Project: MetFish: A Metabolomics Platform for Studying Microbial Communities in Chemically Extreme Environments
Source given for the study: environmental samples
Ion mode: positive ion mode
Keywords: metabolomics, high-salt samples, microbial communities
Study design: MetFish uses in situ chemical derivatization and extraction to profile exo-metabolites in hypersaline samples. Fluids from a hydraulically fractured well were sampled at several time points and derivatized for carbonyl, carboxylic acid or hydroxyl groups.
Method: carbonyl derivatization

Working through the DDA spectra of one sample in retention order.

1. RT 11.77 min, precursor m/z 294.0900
131.049 1
132.081 5 = C9H10N+ (C4H6N2O3S lost)
156.081 3
158.096 1
160.076 11 = C10H10NO+ (C3H6N2O2S lost)
170.096 16 = C12H12N+ (CH4N2O3S lost)
171.104 100
172.108 6
174.091 24
175.099 5
185.107 1
186.091 2
187.099 2
188.071 3
202.086 2
203.094 40
204.097 3
221.050 2
234.058 4
236.074 22
237.077 2
279.067 3
294.090 20 = C13H16N3O3S+ (precursor)
Interpretation: C13H16N3O3S+; most likely C13H15N3O3S as [M+H]+. No structure assigned. Class: Naphthalenes. (p = 0.98).
Ranked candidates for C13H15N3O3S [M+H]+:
  CN(C)c1cccc2c(S(=O)(=O)NNC=O)cccc12 (in silico), p=0.13
  other, p=0.87

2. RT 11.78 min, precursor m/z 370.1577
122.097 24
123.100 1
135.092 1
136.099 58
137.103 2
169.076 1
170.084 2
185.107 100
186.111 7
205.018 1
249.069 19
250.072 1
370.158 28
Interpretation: Unknown.

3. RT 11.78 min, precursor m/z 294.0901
131.049 1
132.081 5 = C9H10N+ (C4H6N2O3S lost)
146.096 1
156.081 3
158.096 1
160.076 10 = C10H10NO+ (C3H6N2O2S lost)
170.096 15 = C12H12N+ (CH4N2O3S lost)
171.104 100
172.108 6
174.091 25
175.099 5
186.092 2
187.099 1
188.071 3
202.086 2
203.094 41
204.097 3
215.105 1
221.050 2
234.058 4
236.074 22
237.076 2
279.067 3
294.090 19 = C13H16N3O3S+ (precursor)
Interpretation: C13H16N3O3S+; most likely C13H15N3O3S as [M+H]+. No structure assigned. Class: Naphthalenes. (p = 0.98).
Ranked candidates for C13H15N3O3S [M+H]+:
  CN(C)c1cccc2c(S(=O)(=O)NNC=O)cccc12 (in silico), p=0.13
  other, p=0.87

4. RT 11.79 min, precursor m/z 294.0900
132.081 5 = C9H10N+ (C4H6N2O3S lost)
146.096 1
156.080 3
158.096 1
160.076 9 = C10H10NO+ (C3H6N2O2S lost)
170.096 17 = C12H12N+ (CH4N2O3S lost)
171.104 100
172.108 7
174.091 25
175.099 5
186.091 2
187.099 1
188.070 3
202.085 1
203.094 40
204.097 3
215.105 1
221.050 2
234.058 4
236.074 23
237.077 2
279.067 3
294.090 20 = C13H16N3O3S+ (precursor)
Interpretation: C13H16N3O3S+; most likely C13H15N3O3S as [M+H]+. No structure assigned. Class: Naphthalenes. (p = 0.98).
Ranked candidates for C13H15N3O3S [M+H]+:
  CN(C)c1cccc2c(S(=O)(=O)NNC=O)cccc12 (in silico), p=0.13
  other, p=0.87

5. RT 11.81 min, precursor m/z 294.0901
131.049 1
132.081 4 = C9H10N+ (C4H6N2O3S lost)
146.096 1
156.081 3
158.096 1
160.076 10 = C10H10NO+ (C3H6N2O2S lost)
170.096 16 = C12H12N+ (CH4N2O3S lost)
171.104 100
172.108 4
174.091 25
175.099 5
186.091 2
187.099 1
188.071 3
202.086 2
203.094 39
204.097 2
215.106 1
221.050 2
234.058 4 = C12H12NO2S+ (CH4N2O lost)
236.074 21
237.077 1
279.067 3
294.090 19 = C13H16N3O3S+ (precursor)
Interpretation: C13H16N3O3S+; most likely C13H15N3O3S as [M+H]+. No structure assigned. (p = 0.98).
Ranked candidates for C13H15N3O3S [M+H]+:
  CN(C)c1cccc2c(S(=O)(=O)NNC=O)cccc12 (in silico), p=0.13
  other, p=0.87

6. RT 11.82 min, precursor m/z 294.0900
131.049 1
132.081 5 = C9H10N+ (C4H6N2O3S lost)
146.096 1
156.080 3
158.096 1
160.076 11 = C10H10NO+ (C3H6N2O2S lost)
170.096 17 = C12H12N+ (CH4N2O3S lost)
171.104 100
172.108 6
174.091 26
175.099 5
186.092 2
187.099 2
188.070 3
202.086 2
203.094 39
204.097 3
221.050 2
234.058 4
236.074 23
237.077 2
279.067 3
294.090 20 = C13H16N3O3S+ (precursor)
Interpretation: C13H16N3O3S+; most likely C13H15N3O3S as [M+H]+. No structure assigned. Class: Naphthalenes. (p = 0.98).
Ranked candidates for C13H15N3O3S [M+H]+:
  CN(C)c1cccc2c(S(=O)(=O)NNC=O)cccc12 (in silico), p=0.13
  other, p=0.87

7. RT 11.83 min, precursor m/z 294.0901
132.081 5 = C9H10N+ (C4H6N2O3S lost)
146.097 1
156.080 3
158.097 1
160.076 10 = C10H10NO+ (C3H6N2O2S lost)
170.096 16 = C12H12N+ (CH4N2O3S lost)
171.104 100
172.108 5
174.091 25
175.099 5
186.092 1
187.099 2
188.071 2
202.086 2
203.094 41
204.097 3
221.050 2
234.058 4
236.074 22
237.078 2
279.067 3
294.090 20 = C13H16N3O3S+ (precursor)
Interpretation: C13H16N3O3S+; most likely C13H15N3O3S as [M+H]+. No structure assigned. Class: Naphthalenes. (p = 0.98).
Ranked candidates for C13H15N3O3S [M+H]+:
  CN(C)c1cccc2c(S(=O)(=O)NNC=O)cccc12 (in silico), p=0.13
  other, p=0.87

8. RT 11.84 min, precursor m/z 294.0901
132.081 4 = C9H10N+ (C4H6N2O3S lost)
146.096 1
156.081 4
158.096 1
160.076 11 = C10H10NO+ (C3H6N2O2S lost)
170.096 17 = C12H12N+ (CH4N2O3S lost)
171.104 100
172.108 7
174.091 25
175.099 5
185.107 1
186.091 1
187.099 1
188.071 3
202.086 2
203.094 41
204.097 3
221.050 2
234.058 4
236.074 22
237.077 2
279.067 3
294.090 19 = C13H16N3O3S+ (precursor)
Interpretation: C13H16N3O3S+; most likely C13H15N3O3S as [M+H]+. No structure assigned. (p = 0.98).
Ranked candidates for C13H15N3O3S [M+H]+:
  CN(C)c1cccc2c(S(=O)(=O)NNC=O)cccc12 (in silico), p=0.13
  other, p=0.87
